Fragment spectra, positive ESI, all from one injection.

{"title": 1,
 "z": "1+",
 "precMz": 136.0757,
 "data": {"53.0389": [3, "C4H5+ (loss of C4H5NO)"], "73.9277": 2, "80.0491": [3, "C5H6N+ (loss of C3H4O)"], "91.0602": 3, "91.0627": 6, "93.0573": [3, "C6H7N+•"], "93.0699": [8, "C7H9+ (loss of HNCO)"], "95.0491": [13, "C6H7O+ (loss of C2H3N)"], "105.0448": 5, "105.0699": 3, "108.0807": [5, "C7H10N+ (loss of CO)"], "113.9869": 2, "118.0652": [19, "C8H8N+ (loss of H2O)"], "119.0351": 2, "119.0496": [4, "C8H7O+ (loss of NH3)"], "126.0547": 3, "136.0757": [100, "C8H10NO+ precursor"]}}
ID: Ion formula C8H10NO+; adduct and structure open. Estimated probability 1.00. RT = 4.4 min

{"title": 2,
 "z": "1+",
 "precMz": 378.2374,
 "data": {"53.9267": 5, "55.0543": [11, "C4H7+"], "57.0339": [6, "C3H5O+"], "72.0807": [94, "C4H10N+"], "86.0964": [100, "C5H12N+"], "93.0699": [11, "C7H9+"], "95.0862": [7, "C7H11+"], "120.0807": [35, "C8H10N+"], "166.0869": [7, "C9H12NO2+"], "185.1650": [60, "C10H21N2O+ (loss of C10H11NO3)"], "199.2480": 7, "213.1592": [30, "C11H21N2O2+ (loss of C9H11NO2)"], "279.1710": [9, "C15H23N2O3+ (loss of C5H9NO)"], "307.0569": 7, "349.1237": 7}}
ID: Ion C20H32N3O4+, likely [M+H]+ of C20H31N3O4; structure open. Estimated probability 0.98. RT = 4.4 min.
Chance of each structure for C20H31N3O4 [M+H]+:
- Ile-Val-Phe, CCC(C)C(N)C(=O)NC(C(=O)NC(Cc1ccccc1)C(=O)O)C(C)C, p=0.44
- Leu-Val-Phe, CC(C)CC(N)C(=O)NC(C(=O)NC(Cc1ccccc1)C(=O)O)C(C)C, p=0.04
- Val-Ile-Phe, CCC(C)C(NC(=O)C(N)C(C)C)C(=O)NC(Cc1ccccc1)C(=O)O, p=0.03
- other, p=0.49

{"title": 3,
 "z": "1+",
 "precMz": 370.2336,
 "data": {"55.0543": 4, "70.0651": [5, "C4H8N+"], "83.0853": [7, "C6H11+"], "87.0966": 3, "95.0488": 3, "116.0710": 3, "136.0758": [40, "C8H10NO+"], "140.0707": 3, "164.0705": [100, "C9H10NO2+"], "166.0859": [5, "C9H12NO2+"], "182.0812": [98, "C9H12NO3+ (loss of C9H20N2O2)"], "196.1304": 3, "264.8737": 4}}
ID: Best ion formula, uncertain: C18H32N3O5+. Estimated probability 0.50. RT = 4.4 min

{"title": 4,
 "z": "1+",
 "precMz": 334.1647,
 "data": {"79.0542": 2, "105.0697": [5, "C8H9+"], "107.0491": [49, "C7H7O+"], "121.0283": 2, "121.0644": 1, "133.0648": [62, "C9H9O+"], "145.0648": [20, "C10H9O+ (loss of C8H15NO4)"], "159.0804": 3, "161.0598": [14, "C10H9O2+ (loss of C8H15NO3)"], "179.0700": [4, "C10H11O3+ (loss of C8H13NO2)"], "187.0755": [17, "C12H11O2+ (loss of C6H13NO3)"], "205.0860": [11, "C12H13O3+ (loss of C6H11NO2)"], "221.0956": 2, "239.1071": [7, "C16H15O2+ (loss of C2H9NO3)"], "263.1064": [15, "C18H15O2+ (loss of H9NO3)"], "281.1170": [100, "C18H17O3+ (loss of 2 H2O + NH3)"], "299.1276": 3, "334.1660": [1, "C18H24NO5+ precursor"]}}
ID: Ion C18H24NO5+, likely [M+NH4]+ of C18H20O5; structure open. Estimated probability 0.99. RT = 4.4 min

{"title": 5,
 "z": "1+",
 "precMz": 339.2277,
 "data": {"55.0545": [9, "C4H7+"], "83.0856": [6, "C6H11+"], "84.0807": [11, "C5H10N+"], "86.0601": [8, "C4H8NO+"], "105.0695": [4, "C8H9+"], "126.0907": [8, "C7H12NO+"], "134.0960": [4, "C9H12N+"], "148.0440": 5, "158.8113": 4, "185.1137": 4, "212.1291": 5, "214.1080": [6, "C10H16NO4+ (loss of C8H15N)"], "263.8487": 4, "275.2130": 9, "276.1958": [15, "C17H26NO2+ (loss of CH5NO2)"], "303.2064": [14, "C18H27N2O2+ (loss of 2 H2O)"], "321.2168": [34, "C18H29N2O3+ (loss of H2O)"], "339.2273": [100, "C18H31N2O4+ precursor"]}}
ID: Ion formula C18H31N2O4+; adduct and structure open. Estimated probability 0.97. RT = 4.4 min.
Chance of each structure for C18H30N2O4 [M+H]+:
- O=C(O)C1CC2C3CCCCC3NC2C(C2CCC(O)C(O)C2)N1, p=0.04
- CCC=CCC1C(=O)CCC1CC(=O)NC(CCCCN)C(=O)O (in silico), p=0.03
- CCC=CCC1C(=O)CCC1CC(=O)NCCCCC(N)C(=O)O (in silico), p=0.03
- other, p=0.90

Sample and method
Organism or sample type: Mus musculus
Acquired on: Q Exactive
Study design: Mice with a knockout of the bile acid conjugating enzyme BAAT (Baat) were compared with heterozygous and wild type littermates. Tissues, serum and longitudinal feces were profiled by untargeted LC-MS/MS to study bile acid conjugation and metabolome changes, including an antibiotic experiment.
Material: feces
Extract: 70% methanol
Genotype: heterozygous Baat knockout
Dataset: BAAT knockout mouse metabolome
Tags: Mouse, bile acid, BAAT
